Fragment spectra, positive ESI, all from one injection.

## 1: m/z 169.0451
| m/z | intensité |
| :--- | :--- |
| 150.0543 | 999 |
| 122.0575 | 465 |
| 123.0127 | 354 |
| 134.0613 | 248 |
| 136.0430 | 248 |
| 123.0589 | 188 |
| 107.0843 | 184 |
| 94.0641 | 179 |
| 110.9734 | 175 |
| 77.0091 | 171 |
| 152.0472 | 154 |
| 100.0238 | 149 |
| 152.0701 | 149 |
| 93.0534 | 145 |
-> No confident match or formula. Retention time: 0.4 min.

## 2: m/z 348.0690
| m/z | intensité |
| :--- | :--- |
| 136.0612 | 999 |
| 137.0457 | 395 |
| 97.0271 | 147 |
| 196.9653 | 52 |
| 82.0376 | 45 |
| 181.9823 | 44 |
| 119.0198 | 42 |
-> [M+H]+ of C10H14N5O7P: adenosine 5'-monophosphate, Nc1ncnc2c1ncn2C1OC(COP(=O)(O)O)C(O)C1O, or an isomer much like it. Confidence 0.93. Retention time: 0.4 min.
Structure candidates for C10H14N5O7P [M+H]+, most likely first: adenosine 5'-monophosphate, Nc1ncnc2c1ncn2C1OC(COP(=O)(O)O)C(O)C1O, p=38%; 2'-Adenylic acid, Nc1ncnc2c1ncn2C1OC(CO)C(O)C1OP(=O)(O)O, p=8%; 7-(5-O-phosphono-ribofuranosyl)-7H-purin-2-amine, N=c1nc2ncn(C3OC(COP(=O)(O)O)C(O)C3O)c2c[nH]1, p=7%; 9-(5-O-phosphono-ribofuranosyl)-9H-purin-2-amine, Nc1ncc2ncn(C3OC(COP(=O)(O)O)C(O)C3O)c2n1, p=4%; N=c1ncn(C2OC(COP(=O)(O)O)C(O)C2O)c2nc[nH]c12, p=4%; none of these, p=39%
Peak assignments: 97.0271 C5H5O2+

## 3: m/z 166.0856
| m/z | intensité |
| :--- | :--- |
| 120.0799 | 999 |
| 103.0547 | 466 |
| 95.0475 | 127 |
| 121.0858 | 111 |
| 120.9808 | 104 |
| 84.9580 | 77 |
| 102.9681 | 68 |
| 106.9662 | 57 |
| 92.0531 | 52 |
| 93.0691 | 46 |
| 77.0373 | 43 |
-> [M+H]+ of C9H11NO2: Phenylalanine, NC(Cc1ccccc1)C(=O)O. Likely class: Carboxylic acids and derivatives. Confidence 0.91. Retention time: 0.6 min.
Structure candidates for C9H11NO2 [M+H]+, most likely first: Phenylalanine, NC(Cc1ccccc1)C(=O)O, p=91%; none of these, p=9%
Peak assignments: 77.0373 C6H5+ phenyl; 93.0691 C7H9+ (C2H3NO2 lost); 95.0475 C6H7O+ (C3H5NO lost); 103.0547 C8H7+ (CH5NO2 lost); 120.0799 C8H10N+ phenylalanine immonium

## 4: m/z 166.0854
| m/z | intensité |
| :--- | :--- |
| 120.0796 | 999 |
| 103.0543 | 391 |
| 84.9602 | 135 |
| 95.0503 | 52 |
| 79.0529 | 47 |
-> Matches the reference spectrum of Phenylalanine. Formula C9H11NO2, ion [M+H]+, structure NC(Cc1ccccc1)C(=O)O. Class: Carboxylic acids and derivatives. Retention time: 1.1 min.
Peak assignments: 79.0529 C6H7+ (C3H5NO2 lost); 103.0543 C8H7+ (CH5NO2 lost); 120.0796 C8H10N+ phenylalanine immonium

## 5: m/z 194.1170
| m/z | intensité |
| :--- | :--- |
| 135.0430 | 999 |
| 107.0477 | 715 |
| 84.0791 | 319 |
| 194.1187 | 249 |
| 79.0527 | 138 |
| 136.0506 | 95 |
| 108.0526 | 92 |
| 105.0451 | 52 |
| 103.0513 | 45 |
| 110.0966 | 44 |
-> Composition C11H16NO2+; not identified further. Confidence 1.00. Retention time: 2.2 min.
Structure candidates, most likely first: (4-carboxyphenyl)methyl-trimethylazanium, C[N+](C)(C)Cc1ccc(C(=O)O)cc1 as [M]+, p=14%; 2-phenyl-2-(trimethylazaniumyl)acetate, C[N+](C)(C)C(C(=O)[O-])c1ccccc1 as [M+H]+, p=3%; C[N+](C)(C)CC(=O)c1ccc(O)cc1 as [M]+ (in silico), p=3%; none of these, p=80%
Peak assignments: 79.0527 C6H7+; 84.0791 C5H10N+; 107.0477 C7H7O+ (C4H9NO lost); 110.0966 C7H12N+ (C4H4O2 lost); 135.0430 C8H7O2+ (C3H9N lost); 194.1187 C11H16NO2+ precursor

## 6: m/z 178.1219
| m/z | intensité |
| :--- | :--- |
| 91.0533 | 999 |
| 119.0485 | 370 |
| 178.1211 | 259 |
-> Composition C11H16NO+; not identified further. Confidence 0.99. Retention time: 2.2 min.
Structure candidates for C11H16NO [M]+, most likely first: (2-formylphenyl)methyl-trimethylazanium, C[N+](C)(C)Cc1ccccc1C=O, p=38%; (4-formylphenyl)methyl-trimethylazanium, C[N+](C)(C)Cc1ccc(C=O)cc1, p=25%; trimethyl-(2-oxo-1-phenylethyl)azanium, C[N+](C)(C)C(C=O)c1ccccc1, p=5%; trimethyl(phenacyl)azanium, C[N+](C)(C)CC(=O)c1ccccc1, p=5%; none of these, p=27%
Peak assignments: 91.0533 C7H7+ (C4H9NO lost); 119.0485 C8H7O+ (C3H9N lost); 178.1211 C11H16NO+ precursor

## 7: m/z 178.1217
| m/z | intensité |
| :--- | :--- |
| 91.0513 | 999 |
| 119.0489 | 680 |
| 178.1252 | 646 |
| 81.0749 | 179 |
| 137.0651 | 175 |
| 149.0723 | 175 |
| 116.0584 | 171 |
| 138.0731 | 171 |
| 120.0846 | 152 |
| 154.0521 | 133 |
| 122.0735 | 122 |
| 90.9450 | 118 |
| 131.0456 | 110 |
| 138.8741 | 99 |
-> Unassigned. Retention time: 2.3 min.

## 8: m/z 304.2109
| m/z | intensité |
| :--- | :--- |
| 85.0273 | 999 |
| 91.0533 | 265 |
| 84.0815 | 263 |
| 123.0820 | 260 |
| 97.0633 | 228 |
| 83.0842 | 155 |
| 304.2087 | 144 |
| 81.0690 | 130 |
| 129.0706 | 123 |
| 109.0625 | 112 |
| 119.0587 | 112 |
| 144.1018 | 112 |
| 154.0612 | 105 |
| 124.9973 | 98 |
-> CAR 8:0;O, C15H29NO5, [M+H]+; acylcarnitine by its class-specific fragments. The places of the oxygens and of any double bond are not determined. Retention time: 2.4 min.
Peak assignments: 81.0690 C6H9+; 83.0842 C6H11+; 84.0815 C5H10N+; 85.0273 C4H5O2+; 91.0533 C7H7+; 97.0633 C6H9O+; 129.0706 C10H9+; 144.1018 C7H14NO2+; 304.2087 C15H30NO5+ precursor

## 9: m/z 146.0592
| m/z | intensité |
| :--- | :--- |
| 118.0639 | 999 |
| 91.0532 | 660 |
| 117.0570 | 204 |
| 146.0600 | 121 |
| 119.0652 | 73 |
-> Composition C9H8NO+; not identified further. Confidence 1.00. Retention time: 2.4 min.
Peak assignments: 91.0532 C7H7+ (C2HNO lost); 118.0639 C8H8N+ (CO lost); 146.0600 C9H8NO+ precursor

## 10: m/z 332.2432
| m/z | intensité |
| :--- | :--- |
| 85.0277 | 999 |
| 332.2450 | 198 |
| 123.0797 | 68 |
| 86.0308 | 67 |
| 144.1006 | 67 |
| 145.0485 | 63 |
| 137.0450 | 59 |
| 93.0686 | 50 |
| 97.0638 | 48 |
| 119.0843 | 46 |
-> [M+H]+ of CAR 10:0;O, C17H33NO5 (rule-based lipid annotation). Only the carbons, unsaturation and extra oxygens of the chain are known. Retention time: 2.5 min.
Peak assignments: 85.0277 C4H5O2+; 93.0686 C7H9+; 97.0638 C6H9O+; 119.0843 C9H11+; 123.0797 C8H11O+; 137.0450 C4H9O5+; 144.1006 C7H14NO2+; 145.0485 C6H9O4+; 332.2450 C17H34NO5+ precursor

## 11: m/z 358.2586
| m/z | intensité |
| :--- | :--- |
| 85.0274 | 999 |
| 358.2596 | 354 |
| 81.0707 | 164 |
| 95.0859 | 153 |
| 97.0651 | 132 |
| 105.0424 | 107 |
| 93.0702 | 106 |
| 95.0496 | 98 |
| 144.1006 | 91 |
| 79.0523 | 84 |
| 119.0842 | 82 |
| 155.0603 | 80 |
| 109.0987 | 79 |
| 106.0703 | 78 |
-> acylcarnitine; CAR 12:1;O; C19H35NO5; [M+H]+. The places of the oxygens and of any double bond are not determined. Retention time: 2.5 min.
Peak assignments: 79.0523 C6H7+; 81.0707 C6H9+; 85.0274 C4H5O2+; 93.0702 C7H9+; 95.0496 C6H7O+; 95.0859 C7H11+; 97.0651 C6H9O+; 119.0842 C9H11+; 144.1006 C7H14NO2+; 358.2596 C19H36NO5+ precursor

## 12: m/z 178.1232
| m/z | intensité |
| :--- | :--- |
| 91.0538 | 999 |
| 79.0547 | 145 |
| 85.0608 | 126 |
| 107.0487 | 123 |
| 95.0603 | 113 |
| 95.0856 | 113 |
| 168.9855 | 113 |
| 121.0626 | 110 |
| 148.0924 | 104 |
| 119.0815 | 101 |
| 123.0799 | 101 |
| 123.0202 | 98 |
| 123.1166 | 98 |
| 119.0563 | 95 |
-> Composition C11H16NO+; not identified further. Confidence 0.94. Retention time: 2.6 min.
Peak assignments: 79.0547 C6H7+ (C5H9NO lost); 91.0538 C7H7+ (C4H9NO lost); 95.0856 C7H11+ (C4H5NO lost); 107.0487 C7H7O+ (C4H9N lost); 121.0626 C8H9O+ (C3H7N lost); 123.0799 C8H11O+ (C3H5N lost); 123.1166 C9H15+ (C2HNO lost)

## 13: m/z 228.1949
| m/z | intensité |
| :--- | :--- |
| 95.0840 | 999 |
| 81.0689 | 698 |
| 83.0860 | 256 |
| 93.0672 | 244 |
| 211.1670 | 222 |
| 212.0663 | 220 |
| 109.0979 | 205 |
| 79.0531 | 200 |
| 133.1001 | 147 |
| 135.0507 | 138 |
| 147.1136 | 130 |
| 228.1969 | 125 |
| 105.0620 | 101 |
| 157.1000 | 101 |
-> Composition C13H26NO2+; not identified further. Confidence 0.98. Retention time: 2.6 min.
Peak assignments: 79.0531 C6H7+; 81.0689 C6H9+; 83.0860 C6H11+; 95.0840 C7H11+; 133.1001 C10H13+ (C3H13NO2 lost); 211.1670 C13H23O2+ (NH3 lost); 228.1969 C13H26NO2+ precursor

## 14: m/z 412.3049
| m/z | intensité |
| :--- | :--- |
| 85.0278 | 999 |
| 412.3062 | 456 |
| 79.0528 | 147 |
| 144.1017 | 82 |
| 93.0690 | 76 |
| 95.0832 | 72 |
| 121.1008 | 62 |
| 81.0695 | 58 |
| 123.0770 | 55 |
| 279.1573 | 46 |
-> Fragments are those of a acylcarnitine. Mass fits CAR 16:2;O, C23H41NO5, as [M+H]+. Retention time: 2.7 min.
Peak assignments: 79.0528 C6H7+; 81.0695 C6H9+; 85.0278 C4H5O2+; 93.0690 C7H9+; 121.1008 C9H13+; 144.1017 C7H14NO2+; 412.3062 C23H42NO5+ precursor

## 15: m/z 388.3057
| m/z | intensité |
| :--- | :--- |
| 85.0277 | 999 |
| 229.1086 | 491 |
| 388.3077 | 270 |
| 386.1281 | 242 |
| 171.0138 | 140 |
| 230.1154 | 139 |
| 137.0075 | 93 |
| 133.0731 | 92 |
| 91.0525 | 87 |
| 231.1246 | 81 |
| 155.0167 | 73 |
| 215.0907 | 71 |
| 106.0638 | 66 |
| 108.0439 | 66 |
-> acylcarnitine; CAR 14:0;O; C21H41NO5; [M+H]+. Retention time: 2.7 min.
Peak assignments: 85.0277 C4H5O2+; 91.0525 C7H7+; 106.0638 C7H8N+; 108.0439 C6H6NO+; 388.3077 C21H42NO5+ precursor

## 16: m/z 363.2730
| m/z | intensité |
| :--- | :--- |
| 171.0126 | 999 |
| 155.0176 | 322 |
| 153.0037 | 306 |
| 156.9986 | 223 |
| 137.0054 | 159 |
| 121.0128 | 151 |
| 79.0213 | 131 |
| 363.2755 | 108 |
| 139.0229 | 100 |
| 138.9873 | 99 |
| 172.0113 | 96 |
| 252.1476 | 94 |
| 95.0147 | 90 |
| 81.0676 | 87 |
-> Unassigned. Retention time: 2.8 min.

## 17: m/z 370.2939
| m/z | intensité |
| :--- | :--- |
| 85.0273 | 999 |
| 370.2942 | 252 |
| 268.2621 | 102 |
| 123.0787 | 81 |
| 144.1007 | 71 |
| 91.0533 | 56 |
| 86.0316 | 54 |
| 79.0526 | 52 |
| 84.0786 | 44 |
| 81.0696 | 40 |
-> CAR 14:1, C21H39NO4, [M+H]+; acylcarnitine by its class-specific fragments. Retention time: 2.8 min.
Peak assignments: 79.0526 C6H7+; 81.0696 C6H9+; 85.0273 C4H5O2+; 91.0533 C7H7+; 123.0787 C8H11O+; 144.1007 C7H14NO2+; 268.2621 C17H34NO+; 370.2942 C21H40NO4+ precursor

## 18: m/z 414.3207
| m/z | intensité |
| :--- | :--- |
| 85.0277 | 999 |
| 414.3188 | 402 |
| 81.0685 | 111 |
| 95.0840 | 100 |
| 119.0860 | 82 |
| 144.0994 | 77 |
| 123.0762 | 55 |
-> Fragments are those of a acylcarnitine. Mass fits CAR 16:1;O, C23H43NO5, as [M+H]+. Only the carbons, unsaturation and extra oxygens of the chain are known. Retention time: 2.8 min.
Peak assignments: 81.0685 C6H9+; 85.0277 C4H5O2+; 95.0840 C7H11+; 119.0860 C9H11+; 414.3188 C23H44NO5+ precursor

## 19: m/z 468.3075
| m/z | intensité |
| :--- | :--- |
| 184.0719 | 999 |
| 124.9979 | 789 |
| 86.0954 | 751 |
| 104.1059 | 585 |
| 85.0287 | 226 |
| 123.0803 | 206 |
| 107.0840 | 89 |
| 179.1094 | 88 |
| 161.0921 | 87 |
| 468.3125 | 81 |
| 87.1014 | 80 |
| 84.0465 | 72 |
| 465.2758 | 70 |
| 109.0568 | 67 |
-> Level 3: LPC 14:0 | C22H46NO7P | [M+H]+. Branching and the place of the chain on the backbone are not determined. Retention time: 2.8 min.
Peak assignments: 85.0287 C4H5O2+; 86.0954 C5H12N+; 104.1059 C5H14NO+; 107.0840 C8H11+; 123.0803 C8H11O+

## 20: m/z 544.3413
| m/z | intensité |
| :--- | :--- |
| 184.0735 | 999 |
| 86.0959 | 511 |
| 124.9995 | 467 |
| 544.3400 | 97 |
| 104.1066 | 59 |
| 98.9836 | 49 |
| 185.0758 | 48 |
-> Fragments are those of a lysophosphatidylcholine. Mass fits LPC 20:4, C28H50NO7P, as [M+H]+. Double-bond position and branching are not determined. Retention time: 2.9 min.
Peak assignments: 86.0959 C5H12N+; 98.9836 H4O4P+; 104.1066 C5H14NO+; 544.3400 C28H51NO7P+ precursor

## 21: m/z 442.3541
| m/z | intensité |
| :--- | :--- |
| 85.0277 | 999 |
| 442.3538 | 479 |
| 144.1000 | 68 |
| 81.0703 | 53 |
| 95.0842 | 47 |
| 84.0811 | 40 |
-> acylcarnitine; CAR 18:1;O; C25H47NO5; [M+H]+. The places of the oxygens and of any double bond are not determined. Retention time: 2.9 min.
Peak assignments: 81.0703 C6H9+; 84.0811 C5H10N+; 85.0277 C4H5O2+; 95.0842 C7H11+; 144.1000 C7H14NO2+; 442.3538 C25H48NO5+ precursor

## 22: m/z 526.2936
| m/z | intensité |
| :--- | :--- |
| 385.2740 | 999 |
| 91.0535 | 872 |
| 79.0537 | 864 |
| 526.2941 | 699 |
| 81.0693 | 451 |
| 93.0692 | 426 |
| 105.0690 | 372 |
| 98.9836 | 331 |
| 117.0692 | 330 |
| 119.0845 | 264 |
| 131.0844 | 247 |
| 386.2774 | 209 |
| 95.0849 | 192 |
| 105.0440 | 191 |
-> LPE 22:6, C27H44NO7P, [M+H]+; lysophosphatidylethanolamine by its class-specific fragments. The chain is known only by its carbons and double bonds. Retention time: 2.9 min.
Peak assignments: 79.0537 C6H7+; 81.0693 C6H9+; 91.0535 C7H7+; 93.0692 C7H9+; 95.0849 C7H11+; 98.9836 H4O4P+; 105.0690 C8H9+; 117.0692 C9H9+; 119.0845 C9H11+; 131.0844 C10H11+; 385.2740 C25H37O3+; 526.2941 C27H45NO7P+ precursor

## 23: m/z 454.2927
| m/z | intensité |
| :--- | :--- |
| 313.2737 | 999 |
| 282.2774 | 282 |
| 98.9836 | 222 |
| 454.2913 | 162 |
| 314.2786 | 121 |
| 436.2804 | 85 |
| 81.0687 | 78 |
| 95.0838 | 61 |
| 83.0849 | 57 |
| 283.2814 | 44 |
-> [M+H]+ of LPE 16:0, C21H44NO7P (rule-based lipid annotation). Retention time: 3.0 min.
Peak assignments: 81.0687 C6H9+; 83.0849 C6H11+; 95.0838 C7H11+; 98.9836 H4O4P+; 282.2774 C18H36NO+; 313.2737 C19H37O3+; 436.2804 C21H43NO6P+ (H2O lost); 454.2913 C21H45NO7P+ precursor

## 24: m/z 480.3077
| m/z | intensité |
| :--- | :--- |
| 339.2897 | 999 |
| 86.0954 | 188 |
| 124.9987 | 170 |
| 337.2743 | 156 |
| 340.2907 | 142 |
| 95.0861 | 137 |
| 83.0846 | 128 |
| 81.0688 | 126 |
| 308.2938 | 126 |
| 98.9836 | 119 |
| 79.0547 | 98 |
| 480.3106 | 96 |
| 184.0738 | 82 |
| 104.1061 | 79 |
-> Composition C23H47NO7P+; not identified further. Likely class: Glycerophospholipids. Confidence 1.00. Retention time: 3.0 min.
Peak assignments: 79.0547 C6H7+; 81.0688 C6H9+; 83.0846 C6H11+; 86.0954 C5H12N+; 95.0861 C7H11+; 98.9836 H4O4P+; 104.1061 C5H14NO+; 308.2938 C20H38NO+; 337.2743 C21H37O3+; 339.2897 C21H39O3+; 480.3106 C23H47NO7P+ precursor

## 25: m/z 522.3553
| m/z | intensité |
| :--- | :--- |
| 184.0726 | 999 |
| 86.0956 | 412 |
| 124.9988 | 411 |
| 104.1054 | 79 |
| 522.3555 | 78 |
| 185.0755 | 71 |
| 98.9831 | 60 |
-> lysophosphatidylcholine; LPC 18:1; C26H52NO7P; [M+H]+. The chain is known only by its carbons and double bonds. Retention time: 3.0 min.
Peak assignments: 86.0956 C5H12N+; 98.9831 H4O4P+; 104.1054 C5H14NO+; 522.3555 C26H53NO7P+ precursor

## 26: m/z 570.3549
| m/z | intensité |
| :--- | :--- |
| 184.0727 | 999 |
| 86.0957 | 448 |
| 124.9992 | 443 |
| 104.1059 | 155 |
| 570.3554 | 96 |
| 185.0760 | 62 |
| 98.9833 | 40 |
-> lysophosphatidylcholine; LPC 22:5; C30H52NO7P; [M+H]+. The chain is known only by its carbons and double bonds. Retention time: 3.0 min.
Peak assignments: 86.0957 C5H12N+; 98.9833 H4O4P+; 104.1059 C5H14NO+; 570.3554 C30H53NO7P+ precursor

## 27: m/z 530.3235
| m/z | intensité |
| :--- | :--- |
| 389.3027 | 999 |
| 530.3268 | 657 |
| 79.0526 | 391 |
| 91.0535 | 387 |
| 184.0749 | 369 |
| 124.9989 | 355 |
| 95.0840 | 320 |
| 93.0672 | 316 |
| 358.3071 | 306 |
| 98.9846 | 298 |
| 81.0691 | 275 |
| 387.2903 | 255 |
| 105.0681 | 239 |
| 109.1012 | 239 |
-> Composition C27H49NO7P+; not identified further. Likely class: Glycerophospholipids. Confidence 0.98. Retention time: 3.1 min.
Peak assignments: 79.0526 C6H7+; 81.0691 C6H9+; 91.0535 C7H7+; 95.0840 C7H11+; 98.9846 H4O4P+; 105.0681 C8H9+; 109.1012 C8H13+; 358.3071 C24H40NO+; 387.2903 C25H39O3+; 389.3027 C25H41O3+; 530.3268 C27H49NO7P+ precursor

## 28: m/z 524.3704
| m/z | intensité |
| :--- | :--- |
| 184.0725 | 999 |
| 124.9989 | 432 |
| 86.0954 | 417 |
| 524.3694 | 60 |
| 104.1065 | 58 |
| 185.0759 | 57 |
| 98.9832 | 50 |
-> Fragments are those of a lysophosphatidylcholine. Mass fits LPC 18:0, C26H54NO7P, as [M+H]+. Retention time: 3.2 min.
Peak assignments: 86.0954 C5H12N+; 98.9832 H4O4P+; 104.1065 C5H14NO+; 524.3694 C26H55NO7P+ precursor

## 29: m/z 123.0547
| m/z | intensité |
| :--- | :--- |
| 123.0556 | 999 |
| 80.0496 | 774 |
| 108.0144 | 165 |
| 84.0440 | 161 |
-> Likely formula C6H6N2O ([M+H]+, ion C6H7N2O+). Confidence 0.96. Retention time: 3.2 min.
Structure candidates for C6H6N2O [M+H]+, most likely first: Nicotinamide, NC(=O)c1cccnc1, p=48%; Isonicotinamide, NC(=O)c1ccncc1, p=14%; CC1=NNC(=O)C12C=C2 (in silico), p=3%; none of these, p=35%
Peak assignments: 80.0496 C5H6N+ (HNCO lost); 84.0440 C4H6NO+ (C2HN lost); 123.0556 C6H7N2O+ precursor

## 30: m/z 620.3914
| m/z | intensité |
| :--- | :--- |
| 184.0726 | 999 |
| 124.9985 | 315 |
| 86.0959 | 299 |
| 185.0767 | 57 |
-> Composition C31H59NO9P+; not identified further. Likely class: Glycerophospholipids. Confidence 0.99. Retention time: 3.2 min.
Peak assignments: 86.0959 C5H12N+

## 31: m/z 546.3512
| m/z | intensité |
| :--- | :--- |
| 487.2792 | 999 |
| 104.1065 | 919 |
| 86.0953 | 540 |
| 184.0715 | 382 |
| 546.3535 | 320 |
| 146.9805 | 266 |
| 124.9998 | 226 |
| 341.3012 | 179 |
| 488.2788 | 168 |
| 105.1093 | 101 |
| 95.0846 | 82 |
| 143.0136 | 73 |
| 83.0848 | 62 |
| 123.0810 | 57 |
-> [M+Na]+ of C26H54NO7P. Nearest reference: LPC 18:0; the fit is partial. The spectrum gives chain length, not branching or attachment site. Compound class: lysophosphatidylcholine. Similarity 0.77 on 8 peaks. Retention time: 3.3 min.
Peak assignments: 83.0848 C6H11+; 86.0953 C5H12N+; 104.1065 C5H14NO+; 146.9805 C2H5NaO4P+; 341.3012 C21H41O3+; 487.2792 C23H45NaO7P+ (C3H9N lost); 546.3535 C26H54NNaO7P+ precursor

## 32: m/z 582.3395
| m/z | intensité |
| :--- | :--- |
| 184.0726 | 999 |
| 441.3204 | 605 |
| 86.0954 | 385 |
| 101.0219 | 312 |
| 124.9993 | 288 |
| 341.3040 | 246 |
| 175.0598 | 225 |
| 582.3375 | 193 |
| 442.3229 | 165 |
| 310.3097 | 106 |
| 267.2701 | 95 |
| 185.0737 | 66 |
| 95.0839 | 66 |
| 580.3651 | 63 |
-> Composition C27H53NO10P+; not identified further. Likely class: Glycerophospholipids. Confidence 0.94. Retention time: 3.3 min.
Peak assignments: 86.0954 C5H12N+; 95.0839 C7H11+; 101.0219 C4H5O3+; 175.0598 C7H11O5+; 310.3097 C20H40NO+; 341.3040 C21H41O3+; 441.3204 C25H45O6+; 582.3375 C27H53NO10P+ precursor

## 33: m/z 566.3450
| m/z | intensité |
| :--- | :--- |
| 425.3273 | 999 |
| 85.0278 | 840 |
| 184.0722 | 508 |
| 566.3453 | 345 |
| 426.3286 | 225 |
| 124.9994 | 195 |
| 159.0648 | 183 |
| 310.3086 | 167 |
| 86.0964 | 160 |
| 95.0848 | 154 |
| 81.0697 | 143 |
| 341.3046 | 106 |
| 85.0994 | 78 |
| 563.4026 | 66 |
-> Composition C27H53NO9P+; not identified further. Likely class: Glycerophospholipids. Confidence 0.95. Retention time: 3.4 min.
Peak assignments: 81.0697 C6H9+; 85.0278 C4H5O2+; 85.0994 C6H13+; 86.0964 C5H12N+; 95.0848 C7H11+; 159.0648 C7H11O4+; 310.3086 C20H40NO+; 341.3046 C21H41O3+; 425.3273 C25H45O5+; 566.3453 C27H53NO9P+ precursor

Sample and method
Sample origin: Mus musculus
MS platform: maXis
This injection: material: heart tissue; health: chronic Trypanosoma cruzi infection (Chagas disease)
Title: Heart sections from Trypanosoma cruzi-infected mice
